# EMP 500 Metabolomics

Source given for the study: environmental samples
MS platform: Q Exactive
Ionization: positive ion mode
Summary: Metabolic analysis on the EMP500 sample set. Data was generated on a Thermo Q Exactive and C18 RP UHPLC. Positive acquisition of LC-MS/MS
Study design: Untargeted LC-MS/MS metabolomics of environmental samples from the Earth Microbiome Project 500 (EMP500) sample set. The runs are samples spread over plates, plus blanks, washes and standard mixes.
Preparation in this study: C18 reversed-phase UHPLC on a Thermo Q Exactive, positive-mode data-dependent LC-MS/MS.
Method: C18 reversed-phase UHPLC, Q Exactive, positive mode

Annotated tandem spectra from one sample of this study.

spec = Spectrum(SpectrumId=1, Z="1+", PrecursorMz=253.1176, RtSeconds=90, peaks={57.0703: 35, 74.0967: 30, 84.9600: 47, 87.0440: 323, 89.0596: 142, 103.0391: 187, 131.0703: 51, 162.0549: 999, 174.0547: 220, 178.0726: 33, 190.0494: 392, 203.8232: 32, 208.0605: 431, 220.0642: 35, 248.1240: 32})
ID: C12H17N2O4+; most likely C12H13NO4 as [M+NH4]+. No structure assigned.
Peak assignments: 87.0440 C4H7O2+; 89.0596 C4H9O2+; 103.0391 C4H7O3+; 131.0703 C6H11O3+; 162.0549 C9H8NO2+; 174.0547 C10H8NO2+; 190.0494 C10H8NO3+; 208.0605 C10H10NO4+

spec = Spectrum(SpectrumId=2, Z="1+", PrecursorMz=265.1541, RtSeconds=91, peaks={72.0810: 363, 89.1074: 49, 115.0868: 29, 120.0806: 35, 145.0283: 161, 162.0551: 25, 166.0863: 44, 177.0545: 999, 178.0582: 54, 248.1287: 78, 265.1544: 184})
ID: [M+H]+ of Feruloylputrescine (C14H20N2O3); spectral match. COc1cc(C=CC(=O)NCCCCN)ccc1O.
Peak assignments: 72.0810 C4H10N+ (*CCCCN); 89.1074 C4H13N2+ (*NCCCCN); 115.0868 C5H11N2O+ (*C(=O)NCCCCN); 145.0283 C9H5O2+; 177.0545 C10H9O3+ feruloyl acylium; 248.1287 C14H18NO3+; 265.1544 C14H21N2O3+ (precursor)

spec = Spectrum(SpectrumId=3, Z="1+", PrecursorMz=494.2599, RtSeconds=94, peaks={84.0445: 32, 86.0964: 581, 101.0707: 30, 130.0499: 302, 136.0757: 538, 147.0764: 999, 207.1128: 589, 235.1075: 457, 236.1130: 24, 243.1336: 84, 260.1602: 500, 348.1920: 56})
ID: C23H36N5O7+; most likely C23H35N5O7 as [M+H]+. No structure assigned. Likely class: Polypeptides.
Peak assignments: 86.0964 C5H12N+; 130.0499 C5H8NO3+; 136.0757 C8H10NO+; 147.0764 C5H11N2O3+; 207.1128 C11H15N2O2+; 235.1075 C12H15N2O3+; 243.1336 C11H19N2O4+; 260.1602 C11H22N3O4+; 348.1920 C18H26N3O4+
Possible structures for C23H35N5O7 [M+H]+ (probability): CC(C)CC(NC(=O)C(Cc1ccc(O)cc1)NC(=O)C(C)N)C(=O)NC(CCC(N)=O)C(=O)O (in silico) (0.14); other (0.86)

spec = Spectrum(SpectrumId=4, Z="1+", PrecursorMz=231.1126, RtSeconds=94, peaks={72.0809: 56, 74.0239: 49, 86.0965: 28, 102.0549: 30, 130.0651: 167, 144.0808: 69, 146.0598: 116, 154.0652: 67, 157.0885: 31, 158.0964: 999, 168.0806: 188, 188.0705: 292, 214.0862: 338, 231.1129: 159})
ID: Putatively Tetrahydroharman-3-carboxylic acid (C13H14N2O2, [M+H]+): CC1NC(C(=O)O)Cc2c1[nH]c1ccccc21.
Peak assignments: 74.0239 C2H4NO2+; 102.0549 C4H8NO2+; 130.0651 C9H8N+ indolylmethyl (quinolinium); 144.0808 C10H10N+; 146.0598 C9H8NO+; 154.0652 C11H8N+; 158.0964 C11H12N+; 168.0806 C12H10N+; 188.0705 C11H10NO2+; 214.0862 C13H12NO2+; 231.1129 C13H15N2O2+ (precursor)

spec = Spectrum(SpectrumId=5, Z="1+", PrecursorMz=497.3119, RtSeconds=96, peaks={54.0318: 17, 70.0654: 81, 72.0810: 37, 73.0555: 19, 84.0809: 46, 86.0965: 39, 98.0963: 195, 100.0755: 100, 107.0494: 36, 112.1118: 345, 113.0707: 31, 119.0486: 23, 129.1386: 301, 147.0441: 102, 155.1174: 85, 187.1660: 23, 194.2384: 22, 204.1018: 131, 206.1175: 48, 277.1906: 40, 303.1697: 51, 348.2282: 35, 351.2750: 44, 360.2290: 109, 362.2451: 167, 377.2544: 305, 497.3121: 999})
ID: C28H41N4O4+; most likely C28H40N4O4 as [M+H]+. No structure assigned.
Peak assignments: 70.0654 C4H8N+; 72.0810 C4H10N+; 84.0809 C5H10N+; 86.0965 C5H12N+; 98.0963 C6H12N+; 100.0755 C5H10NO+; 107.0494 C7H7O+; 112.1118 C7H14N+; 113.0707 C5H9N2O+; 119.0486 C8H7O+; 129.1386 C7H17N2+; 147.0441 C9H7O2+; 155.1174 C8H15N2O+; 204.1018 C12H14NO2+; 206.1175 C12H16NO2+; 277.1906 C16H25N2O2+; 303.1697 C17H23N2O3+; 348.2282 C19H30N3O3+; 351.2750 C19H35N4O2+; 360.2290 C20H30N3O3+; 377.2544 C20H33N4O3+; 497.3121 C28H41N4O4+ (precursor)
Possible structures for C28H40N4O4 [M+H]+ (probability): O=C1CC(c2ccc(O)cc2)NCCCNCCCCN(C(=O)CCc2ccc(O)cc2)CCCN1 (in silico) (0.20); other (0.80)

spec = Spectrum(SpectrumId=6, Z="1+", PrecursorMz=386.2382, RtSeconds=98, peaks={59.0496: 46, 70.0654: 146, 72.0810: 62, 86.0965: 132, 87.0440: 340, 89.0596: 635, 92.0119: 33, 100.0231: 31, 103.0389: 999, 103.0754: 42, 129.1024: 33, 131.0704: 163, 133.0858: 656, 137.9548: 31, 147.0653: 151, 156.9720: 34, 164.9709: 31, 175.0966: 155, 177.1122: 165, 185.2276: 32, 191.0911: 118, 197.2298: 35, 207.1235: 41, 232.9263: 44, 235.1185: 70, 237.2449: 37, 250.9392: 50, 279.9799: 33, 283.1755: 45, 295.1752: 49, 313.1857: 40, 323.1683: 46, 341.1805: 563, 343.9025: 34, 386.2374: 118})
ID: C16H36NO9+; most likely C16H32O9 as [M+NH4]+. No structure assigned.
Peak assignments: 59.0496 C3H7O+; 87.0440 C4H7O2+; 89.0596 C4H9O2+; 103.0389 C4H7O3+; 103.0754 C5H11O2+; 131.0704 C6H11O3+; 133.0858 C6H13O3+; 147.0653 C6H11O4+; 175.0966 C8H15O4+; 177.1122 C8H17O4+; 191.0911 C8H15O5+; 207.1235 C9H19O5+; 283.1755 C12H27O7+; 295.1752 C13H27O7+; 323.1683 C14H27O8+; 341.1805 C14H29O9+; 386.2374 C16H36NO9+ (precursor)
Possible structures for C16H32O9 [M+NH4]+ (probability): CCOC(=O)COCCOCCOCCOCCOCCOCCO (0.14); other (0.86)

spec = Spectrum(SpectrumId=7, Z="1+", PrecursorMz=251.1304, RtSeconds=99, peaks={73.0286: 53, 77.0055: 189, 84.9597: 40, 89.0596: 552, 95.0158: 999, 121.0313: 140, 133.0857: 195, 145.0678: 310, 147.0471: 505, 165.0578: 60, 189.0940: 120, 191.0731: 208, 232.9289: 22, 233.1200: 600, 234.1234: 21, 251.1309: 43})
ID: Formula only (level 4): C11H22O4S, [M+H]+.
Peak assignments: 73.0286 C3H5O2+; 77.0055 C2H5OS+; 89.0596 C4H9O2+; 95.0158 C2H7O2S+; 121.0313 C4H9O2S+; 133.0857 C6H13O3+; 145.0678 C7H13OS+; 147.0471 C6H11O2S+; 165.0578 C6H13O3S+; 189.0940 C9H17O2S+; 191.0731 C8H15O3S+; 233.1200 C11H21O3S+; 251.1309 C11H23O4S+ (precursor)

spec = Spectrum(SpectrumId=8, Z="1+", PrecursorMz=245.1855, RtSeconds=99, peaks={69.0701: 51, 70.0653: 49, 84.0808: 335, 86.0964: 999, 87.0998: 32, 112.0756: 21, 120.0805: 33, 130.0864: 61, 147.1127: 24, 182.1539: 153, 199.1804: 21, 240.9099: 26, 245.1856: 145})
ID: Formula C12H24N2O3, ion [M+H]+. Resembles Leucylleucine (CC(C)CC(N)C(=O)NC(CC(C)C)C(=O)O) but not peak for peak; possibly an isomer. Alternative with the same formula: H-Leu-Ile-OH (CCC(C)C(NC(=O)C(N)CC(C)C)C(=O)O).
Peak assignments: 70.0653 C4H8N+; 84.0808 C5H10N+; 86.0964 C5H12N+; 120.0805 C8H10N+; 199.1804 C11H23N2O+; 245.1856 C12H25N2O3+ (precursor)

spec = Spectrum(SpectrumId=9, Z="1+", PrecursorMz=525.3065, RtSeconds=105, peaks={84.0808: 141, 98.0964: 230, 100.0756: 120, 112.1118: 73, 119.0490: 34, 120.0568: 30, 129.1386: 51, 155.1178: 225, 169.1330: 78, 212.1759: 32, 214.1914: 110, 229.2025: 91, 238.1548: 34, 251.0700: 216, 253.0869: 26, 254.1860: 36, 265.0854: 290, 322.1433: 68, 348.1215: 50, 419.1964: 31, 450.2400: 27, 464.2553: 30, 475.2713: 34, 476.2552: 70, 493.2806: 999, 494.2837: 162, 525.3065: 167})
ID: C29H41N4O5+; most likely C29H40N4O5 as [M+H]+. No structure assigned.
Peak assignments: 84.0808 C5H10N+; 98.0964 C6H12N+; 100.0756 C5H10NO+; 112.1118 C7H14N+; 129.1386 C7H17N2+; 155.1178 C8H15N2O+; 169.1330 C9H17N2O+; 214.1914 C11H24N3O+; 229.2025 C11H25N4O+; 251.0700 C16H11O3+; 265.0854 C17H13O3+; 322.1433 C20H20NO3+; 476.2552 C28H34N3O4+; 493.2806 C28H37N4O4+; 525.3065 C29H41N4O5+ (precursor)

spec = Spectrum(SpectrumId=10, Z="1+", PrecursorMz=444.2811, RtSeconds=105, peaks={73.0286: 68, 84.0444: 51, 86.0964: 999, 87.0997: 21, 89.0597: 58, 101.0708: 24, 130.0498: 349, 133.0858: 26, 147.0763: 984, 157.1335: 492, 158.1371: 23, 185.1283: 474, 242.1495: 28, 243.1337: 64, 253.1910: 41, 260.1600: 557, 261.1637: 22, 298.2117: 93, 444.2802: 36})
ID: C20H38N5O6+; most likely C20H37N5O6 as [M+H]+. No structure assigned.
Peak assignments: 73.0286 C3H5O2+; 84.0444 C4H6NO+; 86.0964 C5H12N+; 89.0597 C4H9O2+; 130.0498 C5H8NO3+; 147.0763 C5H11N2O3+; 157.1335 C8H17N2O+; 185.1283 C9H17N2O2+; 243.1337 C11H19N2O4+; 253.1910 C14H25N2O2+; 260.1600 C11H22N3O4+; 298.2117 C15H28N3O3+; 444.2802 C20H38N5O6+ (precursor)

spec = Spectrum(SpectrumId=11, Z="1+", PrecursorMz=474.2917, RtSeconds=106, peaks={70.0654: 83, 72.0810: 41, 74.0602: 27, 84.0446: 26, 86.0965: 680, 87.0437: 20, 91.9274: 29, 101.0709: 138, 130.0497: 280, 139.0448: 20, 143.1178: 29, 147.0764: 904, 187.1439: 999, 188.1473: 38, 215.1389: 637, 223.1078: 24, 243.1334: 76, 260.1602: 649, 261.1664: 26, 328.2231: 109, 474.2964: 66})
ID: C21H40N5O7+; most likely C21H39N5O7 as [M+H]+. No structure assigned.
Peak assignments: 70.0654 C4H8N+; 72.0810 C4H10N+; 86.0965 C5H12N+; 101.0709 C4H9N2O+; 130.0497 C5H8NO3+; 147.0764 C5H11N2O3+; 187.1439 C9H19N2O2+; 215.1389 C10H19N2O3+; 243.1334 C11H19N2O4+; 260.1602 C11H22N3O4+; 328.2231 C16H30N3O4+; 474.2964 C21H40N5O7+ (precursor)

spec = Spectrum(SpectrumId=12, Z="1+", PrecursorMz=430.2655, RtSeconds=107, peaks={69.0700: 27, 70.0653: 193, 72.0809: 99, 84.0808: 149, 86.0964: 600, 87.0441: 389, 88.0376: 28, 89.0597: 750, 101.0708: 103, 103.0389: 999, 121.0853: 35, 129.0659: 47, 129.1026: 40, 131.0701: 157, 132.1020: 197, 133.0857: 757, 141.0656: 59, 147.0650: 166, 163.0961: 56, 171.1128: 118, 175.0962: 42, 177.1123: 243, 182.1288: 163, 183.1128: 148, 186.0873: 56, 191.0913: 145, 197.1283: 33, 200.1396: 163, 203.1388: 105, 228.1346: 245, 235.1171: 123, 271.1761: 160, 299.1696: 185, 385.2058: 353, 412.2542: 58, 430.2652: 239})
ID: Ion formula C18H40NO10+; adduct and structure open.
Peak assignments: 87.0441 C4H7O2+; 89.0597 C4H9O2+; 103.0389 C4H7O3+; 131.0701 C6H11O3+; 133.0857 C6H13O3+; 147.0650 C6H11O4+; 163.0961 C7H15O4+; 175.0962 C8H15O4+; 177.1123 C8H17O4+; 191.0913 C8H15O5+; 235.1171 C10H19O6+; 299.1696 C12H27O8+; 385.2058 C16H33O10+; 412.2542 C18H38NO9+; 430.2652 C18H40NO10+ (precursor)

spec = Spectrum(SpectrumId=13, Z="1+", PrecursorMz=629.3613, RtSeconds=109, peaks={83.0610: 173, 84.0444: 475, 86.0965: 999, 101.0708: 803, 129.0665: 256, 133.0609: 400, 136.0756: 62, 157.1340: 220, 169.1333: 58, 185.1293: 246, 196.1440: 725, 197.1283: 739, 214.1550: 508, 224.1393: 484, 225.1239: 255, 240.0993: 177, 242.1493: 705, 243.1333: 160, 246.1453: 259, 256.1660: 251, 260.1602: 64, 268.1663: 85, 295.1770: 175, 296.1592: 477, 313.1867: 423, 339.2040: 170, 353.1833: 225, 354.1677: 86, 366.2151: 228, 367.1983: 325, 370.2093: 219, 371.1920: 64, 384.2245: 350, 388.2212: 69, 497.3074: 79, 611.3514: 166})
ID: C27H49N8O9+; most likely C27H48N8O9 as [M+H]+. No structure assigned.
Peak assignments: 83.0610 C4H7N2+; 84.0444 C4H6NO+; 86.0965 C5H12N+; 101.0708 C4H9N2O+; 129.0665 C5H9N2O2+; 133.0609 C4H9N2O3+; 136.0756 C8H10NO+; 157.1340 C8H17N2O+; 169.1333 C9H17N2O+; 185.1293 C9H17N2O2+; 196.1440 C10H18N3O+; 197.1283 C10H17N2O2+; 214.1550 C10H20N3O2+; 224.1393 C11H18N3O2+; 225.1239 C11H17N2O3+; 240.0993 C11H10N7+; 242.1493 C11H20N3O3+; 243.1333 C11H19N2O4+; 256.1660 C12H22N3O3+; 260.1602 C11H22N3O4+; 268.1663 C13H22N3O3+; 295.1770 C14H23N4O3+; 367.1983 C17H27N4O5+; 370.2093 C16H28N5O5+; 371.1920 C16H27N4O6+; 497.3074 C23H41N6O6+; 611.3514 C27H47N8O8+

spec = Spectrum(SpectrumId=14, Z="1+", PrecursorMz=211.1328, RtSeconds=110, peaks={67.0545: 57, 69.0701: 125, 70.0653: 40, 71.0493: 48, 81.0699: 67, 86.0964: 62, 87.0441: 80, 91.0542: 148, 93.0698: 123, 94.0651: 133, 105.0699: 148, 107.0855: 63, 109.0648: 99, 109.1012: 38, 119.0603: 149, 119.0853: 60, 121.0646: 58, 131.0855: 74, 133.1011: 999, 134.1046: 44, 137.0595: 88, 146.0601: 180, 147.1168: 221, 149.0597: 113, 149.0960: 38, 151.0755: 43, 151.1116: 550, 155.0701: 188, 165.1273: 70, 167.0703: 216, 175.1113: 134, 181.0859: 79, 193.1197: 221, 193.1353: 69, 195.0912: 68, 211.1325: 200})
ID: Tentative: Jasmonic acid (C12H18O3, [M+H]+), CCC=CCC1C(=O)CCC1CC(=O)O, or a close isomer. Compound class: Lipids and lipid-like molecules > Fatty Acyls.
Peak assignments: 67.0545 C5H7+; 69.0701 C5H9+; 71.0493 C4H7O+; 81.0699 C6H9+; 91.0542 C7H7+; 93.0698 C7H9+; 105.0699 C8H9+; 107.0855 C8H11+; 109.0648 C7H9O+; 109.1012 C8H13+; 119.0853 C9H11+; 131.0855 C10H11+; 133.1011 C10H13+; 137.0595 C8H9O2+; 147.1168 C11H15+; 149.0960 C10H13O+; 151.0755 C9H11O2+; 151.1116 C10H15O+; 155.0701 C8H11O3+; 165.1273 C11H17O+; 175.1113 C12H15O+; 211.1325 C12H19O3+ (precursor)

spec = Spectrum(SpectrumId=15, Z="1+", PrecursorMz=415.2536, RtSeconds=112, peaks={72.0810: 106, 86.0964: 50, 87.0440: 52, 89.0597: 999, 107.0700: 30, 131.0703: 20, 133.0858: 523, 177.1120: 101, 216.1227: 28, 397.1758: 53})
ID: Ion formula C18H39O10+; adduct and structure open. Likely class: Organooxygen compounds.
Peak assignments: 87.0440 C4H7O2+; 89.0597 C4H9O2+; 133.0858 C6H13O3+; 177.1120 C8H17O4+

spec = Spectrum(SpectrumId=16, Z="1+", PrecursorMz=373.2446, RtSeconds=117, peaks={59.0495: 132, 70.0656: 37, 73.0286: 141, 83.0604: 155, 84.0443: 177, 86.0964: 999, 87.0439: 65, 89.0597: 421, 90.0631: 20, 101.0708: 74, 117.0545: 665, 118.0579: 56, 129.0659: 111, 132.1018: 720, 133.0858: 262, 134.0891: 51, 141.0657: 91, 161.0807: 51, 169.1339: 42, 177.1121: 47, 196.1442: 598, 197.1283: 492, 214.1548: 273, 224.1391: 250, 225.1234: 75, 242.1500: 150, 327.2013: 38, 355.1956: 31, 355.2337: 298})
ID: C17H33N4O5+; most likely C17H32N4O5 as [M+H]+. No structure assigned.
Peak assignments: 59.0495 C3H7O+; 73.0286 C3H5O2+; 83.0604 C4H7N2+; 84.0443 C4H6NO+; 86.0964 C5H12N+; 87.0439 C4H7O2+; 101.0708 C4H9N2O+; 117.0545 C5H9O3+; 129.0659 C5H9N2O2+; 132.1018 C6H14NO2+; 141.0657 C6H9N2O2+; 161.0807 C7H13O4+; 169.1339 C9H17N2O+; 196.1442 C10H18N3O+; 197.1283 C10H17N2O2+; 214.1548 C10H20N3O2+; 224.1391 C11H18N3O2+; 225.1234 C11H17N2O3+; 242.1500 C11H20N3O3+; 355.2337 C17H31N4O4+

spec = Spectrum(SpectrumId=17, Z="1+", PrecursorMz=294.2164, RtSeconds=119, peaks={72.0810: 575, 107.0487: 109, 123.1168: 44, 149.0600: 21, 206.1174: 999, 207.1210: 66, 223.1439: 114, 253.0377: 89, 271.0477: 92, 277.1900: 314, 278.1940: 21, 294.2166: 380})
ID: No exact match. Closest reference: a known compound, NCCCCNCCCNC(=O)C=Cc1ccccc1 ([M+H]+ 276.2070), shifted by +18.0106 (+H2O). That gives C16H28N3O2+. Probably water added: a hydrated form, or a less dehydrated ion of the same compound; the site is not known. The link is tentative.
Peak assignments: 72.0810 C4H10N+; 149.0600 C9H9O2+; 206.1174 C12H16NO2+; 223.1439 C12H19N2O2+; 277.1900 C16H25N2O2+; 294.2166 C16H28N3O2+ (precursor)

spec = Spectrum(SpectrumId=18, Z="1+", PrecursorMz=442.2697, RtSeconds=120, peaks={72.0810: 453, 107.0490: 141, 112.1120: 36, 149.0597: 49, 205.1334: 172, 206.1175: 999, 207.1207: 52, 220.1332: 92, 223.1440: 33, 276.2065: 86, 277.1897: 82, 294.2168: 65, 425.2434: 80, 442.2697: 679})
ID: C25H36N3O4+; most likely C25H35N3O4 as [M+H]+. No structure assigned. Likely class: Phenols.
Peak assignments: 72.0810 C4H10N+; 107.0490 C7H7O+; 149.0597 C9H9O2+; 205.1334 C12H17N2O+; 206.1175 C12H16NO2+; 220.1332 C13H18NO2+; 276.2065 C16H26N3O+; 277.1897 C16H25N2O2+; 294.2168 C16H28N3O2+; 425.2434 C25H33N2O4+; 442.2697 C25H36N3O4+ (precursor)
Possible structures for C25H35N3O4 [M+H]+ (probability): NCCCCN(CCCNC(=O)CCc1ccc(O)cc1)C(=O)CCc1ccc(O)cc1 (in silico) (0.17); O=C(CCc1ccc(O)cc1)NCCCCNCCCNC(=O)CCc1ccc(O)cc1 (in silico) (0.03); other (0.80)
